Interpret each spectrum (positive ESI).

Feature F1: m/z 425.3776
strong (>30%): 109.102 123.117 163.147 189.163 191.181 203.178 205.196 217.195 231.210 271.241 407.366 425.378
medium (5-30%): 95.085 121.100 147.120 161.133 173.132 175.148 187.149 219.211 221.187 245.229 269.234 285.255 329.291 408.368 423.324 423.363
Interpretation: The ion is C30H49O+. tR 515 s.
Chance of each structure: CC1(C)CCC2(C)CCC3(C)C(=CC=C4C5(C)CCC(O)C(C)(C)C5CCC43C)C2C1 as [M+H]+: 4%; taraxerone, CC1(C)CCC2(C)CC=C3C(C)(CCC4C3(C)CCC3C(C)(C)C(=O)CCC34C)C2C1 as [M+H]+: 4%; Protopanaxadiol, CC(C)=CCCC(C)(O)C1CCC2(C)C1C(O)CC1C3(C)CCC(O)C(C)(C)C3CCC12C as [M+H-2H2O]+: 3%; not listed: 89%
Peak assignments: 95.085 C7H11+; 123.117 C9H15+; 161.133 C12H17+; 173.132 C13H17+; 175.148 C13H19+; 187.149 C14H19+; 189.163 C14H21+; 205.196 C15H25+; 217.195 C16H25+; 219.211 C16H27+; 231.210 C17H27+; 271.241 C20H31+; 407.366 C30H47+ (loss of H2O); 425.378 precursor

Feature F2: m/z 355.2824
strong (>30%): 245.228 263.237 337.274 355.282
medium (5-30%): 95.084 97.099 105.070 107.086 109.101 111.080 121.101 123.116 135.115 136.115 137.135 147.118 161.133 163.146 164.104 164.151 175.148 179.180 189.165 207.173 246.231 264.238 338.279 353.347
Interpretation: Ion C21H39O4+, likely [M+H]+ of C21H38O4; structure open. Likely class: Fatty Acyls. tR 424 s.
Peak assignments: 105.070 C8H9+; 107.086 C8H11+; 109.101 C8H13+; 111.080 C7H11O+; 121.101 C9H13+; 161.133 C12H17+; 175.148 C13H19+; 179.180 C13H23+; 189.165 C14H21+; 207.173 C14H23O+; 245.228 C18H29+; 263.237 C18H31O+ (loss of C3H8O3); 337.274 C21H37O3+ (loss of H2O); 355.282 precursor

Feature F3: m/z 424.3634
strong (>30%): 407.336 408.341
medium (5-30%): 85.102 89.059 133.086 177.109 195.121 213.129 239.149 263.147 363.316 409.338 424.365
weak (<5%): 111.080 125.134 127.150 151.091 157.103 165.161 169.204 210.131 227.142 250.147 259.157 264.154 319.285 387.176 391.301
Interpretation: The ion is C22H50NO6+. This ion alone may not settle the call. tR 419 s.
Peak assignments: 85.102 C6H13+; 239.149 C10H23O6+; 319.285 C18H39O4+; 407.336 C22H47O6+ (loss of NH3); 424.365 precursor

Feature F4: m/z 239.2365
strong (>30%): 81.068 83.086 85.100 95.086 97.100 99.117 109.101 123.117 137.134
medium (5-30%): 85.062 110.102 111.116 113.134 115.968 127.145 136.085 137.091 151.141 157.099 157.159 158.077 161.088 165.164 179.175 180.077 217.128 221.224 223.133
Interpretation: The ion is C16H31O+. tR 474 s.
Peak assignments: 83.086 C6H11+; 95.086 C7H11+; 97.100 C7H13+; 99.117 C7H15+; 109.101 C8H13+; 111.116 C8H15+; 123.117 C9H15+; 137.134 C10H17+; 157.159 C10H21O+ (loss of C6H10); 165.164 C12H21+ (loss of C4H10O)

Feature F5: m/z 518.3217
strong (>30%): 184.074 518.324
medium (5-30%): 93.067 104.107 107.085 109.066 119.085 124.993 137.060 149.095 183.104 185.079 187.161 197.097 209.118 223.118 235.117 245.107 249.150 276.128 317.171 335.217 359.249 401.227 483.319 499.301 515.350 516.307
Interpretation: lysophosphatidylcholine; LPC 18:3; C26H48NO7P; [M+H]+. tR 341 s.
Peak assignments: 104.107 C5H14NO+; 107.085 C8H11+; 119.085 C9H11+; 137.060 C8H9O2+; 184.074 C5H15NO4P+; 197.097 C14H13O+; 209.118 C12H17O3+; 249.150 C15H21O3+; 317.171 C12H30O7P+; 518.324 precursor

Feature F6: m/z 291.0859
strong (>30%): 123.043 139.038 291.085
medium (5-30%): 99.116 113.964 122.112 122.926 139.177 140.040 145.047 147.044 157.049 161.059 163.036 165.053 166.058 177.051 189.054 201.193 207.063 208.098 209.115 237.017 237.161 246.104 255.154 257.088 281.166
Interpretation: The ion is C15H15O6+. Likely class: Flavonoids. Possibly formed in the source. tR 153 s.
Peak assignments: 123.043 C7H7O2+; 139.038 C7H7O3+; 147.044 C9H7O2+; 157.049 C7H9O4+; 189.054 C11H9O3+; 291.085 precursor

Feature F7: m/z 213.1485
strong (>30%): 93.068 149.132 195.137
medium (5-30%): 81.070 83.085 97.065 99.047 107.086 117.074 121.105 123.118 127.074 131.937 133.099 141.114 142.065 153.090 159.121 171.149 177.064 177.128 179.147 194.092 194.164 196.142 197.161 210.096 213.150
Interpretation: The ion is C12H21O3+. tR 337 s.
Peak assignments: 81.070 C6H9+; 83.085 C6H11+; 97.065 C6H9O+; 107.086 C8H11+; 123.118 C9H15+ (loss of C3H6O3); 127.074 C7H11O2+ (loss of C5H10O); 149.132 C11H17+ (loss of CH2O2 + H2O); 153.090 C9H13O2+ (loss of C3H8O); 177.128 C12H17O+ (loss of 2 H2O); 195.137 C12H19O2+ (loss of H2O); 213.150 precursor

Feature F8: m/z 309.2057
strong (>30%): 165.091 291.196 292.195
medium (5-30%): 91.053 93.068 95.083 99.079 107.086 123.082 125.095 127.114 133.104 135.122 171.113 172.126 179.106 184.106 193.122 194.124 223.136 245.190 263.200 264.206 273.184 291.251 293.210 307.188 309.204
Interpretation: The ion is C18H29O4+. tR 367 s.
Peak assignments: 107.086 C8H11+; 125.095 C8H13O+; 165.091 C10H13O2+; 179.106 C11H15O2+; 193.122 C12H17O2+; 245.190 C17H25O+ (loss of CH2O2 + H2O); 263.200 C17H27O2+ (loss of CH2O2); 273.184 C18H25O2+ (loss of 2 H2O); 291.196 C18H27O3+ (loss of H2O); 309.204 precursor

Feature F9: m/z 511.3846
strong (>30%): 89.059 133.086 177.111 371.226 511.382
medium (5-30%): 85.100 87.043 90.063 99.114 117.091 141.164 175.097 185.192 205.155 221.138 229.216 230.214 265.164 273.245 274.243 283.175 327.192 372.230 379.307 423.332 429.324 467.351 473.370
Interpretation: Ion C26H55O9+, likely [M+H]+ of C26H54O9; structure open. Likely class: Organooxygen compounds. tR 376 s.
Chance of each structure for C26H54O9 [M+H]+: CCCCCCCCCCOCCOCCOCCOCCOCCOCCOCCOCCO: 27%; not listed: 73%
Peak assignments: 87.043 C4H7O2+; 89.059 C4H9O2+; 117.091 C6H13O2+; 133.086 C6H13O3+; 141.164 C10H21+; 175.097 C8H15O4+; 177.111 C8H17O4+; 221.138 C10H21O5+; 229.216 C14H29O2+; 265.164 C12H25O6+; 283.175 C12H27O7+; 371.226 C16H35O9+; 379.307 C20H43O6+; 423.332 C22H47O7+ (loss of C4H8O2); 511.382 precursor

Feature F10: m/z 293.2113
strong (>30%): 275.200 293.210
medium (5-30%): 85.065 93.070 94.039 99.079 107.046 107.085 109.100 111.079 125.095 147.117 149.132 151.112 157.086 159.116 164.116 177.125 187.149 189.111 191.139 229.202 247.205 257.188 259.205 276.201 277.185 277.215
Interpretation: The ion is C18H29O3+. tR 313 s.
Peak assignments: 85.065 C5H9O+; 93.070 C7H9+; 107.085 C8H11+; 147.117 C11H15+; 149.132 C11H17+; 151.112 C10H15O+; 157.086 C8H13O3+; 159.116 C12H15+; 187.149 C14H19+; 247.205 C17H27O+ (loss of CH2O2); 257.188 C18H25O+ (loss of 2 H2O); 275.200 C18H27O2+ (loss of H2O); 293.210 precursor

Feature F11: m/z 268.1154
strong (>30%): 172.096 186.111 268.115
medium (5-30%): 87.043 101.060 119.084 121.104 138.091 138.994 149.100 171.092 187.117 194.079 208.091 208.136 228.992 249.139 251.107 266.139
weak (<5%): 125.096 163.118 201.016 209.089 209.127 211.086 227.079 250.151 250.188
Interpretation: Ion C11H19NNaO5+, likely [M+Na]+ of C11H19NO5; structure open. tR 578 s.
Chance of each structure for C11H19NO5 [M+Na]+: CCC(=O)OCCN(CCOC(C)=O)C(C)=O (in silico): 11%; 2-[formyl(2-propanoyloxyethyl)amino]ethyl propanoate, CCC(=O)OCCN(C=O)CCOC(=O)CC: 9%; not listed: 80%
Peak assignments: 87.043 C4H7O2+; 101.060 C5H9O2+; 125.096 C8H13O+; 138.091 C8H12NO+; 172.096 C8H14NO3+ (loss of C3H5NaO2); 186.111 C7H17NNaO3+ (loss of C4H2O2); 194.079 C8H13NNaO3+ (loss of C3H6O2); 268.115 precursor

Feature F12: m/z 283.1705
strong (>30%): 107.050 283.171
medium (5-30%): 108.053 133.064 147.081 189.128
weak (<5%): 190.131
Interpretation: The ion is C19H23O2+. tR 277 s.
Chance of each structure for C19H24O3 [M+H-H2O]+: Centrolobol, Oc1ccc(CCCCC(O)CCc2ccc(O)cc2)cc1: 10%; not listed: 90%
Peak assignments: 107.050 C7H7O+; 133.064 C9H9O+; 147.081 C10H11O+; 189.128 C13H17O+ (loss of C6H6O); 283.171 precursor

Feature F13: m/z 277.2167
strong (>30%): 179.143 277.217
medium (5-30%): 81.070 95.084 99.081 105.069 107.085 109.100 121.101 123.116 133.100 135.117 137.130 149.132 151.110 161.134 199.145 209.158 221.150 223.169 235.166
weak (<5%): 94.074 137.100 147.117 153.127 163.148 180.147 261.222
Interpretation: The ion is C18H29O2+. tR 382 s.
Peak assignments: 81.070 C6H9+; 99.081 C6H11O+; 105.069 C8H9+; 107.085 C8H11+; 109.100 C8H13+; 121.101 C9H13+; 123.116 C9H15+; 135.117 C10H15+; 147.117 C11H15+; 149.132 C11H17+; 153.127 C10H17O+; 163.148 C12H19+; 179.143 C12H19O+ (loss of C6H10O); 223.169 C14H23O2+ (loss of C4H6); 277.217 precursor

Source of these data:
Listed for the study as a whole: Homo sapiens, environmental samples
Instrument: maXis
Preparation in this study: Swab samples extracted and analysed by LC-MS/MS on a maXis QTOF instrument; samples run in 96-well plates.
Material: house wall surface
Study: Amazon skin and environmental samples
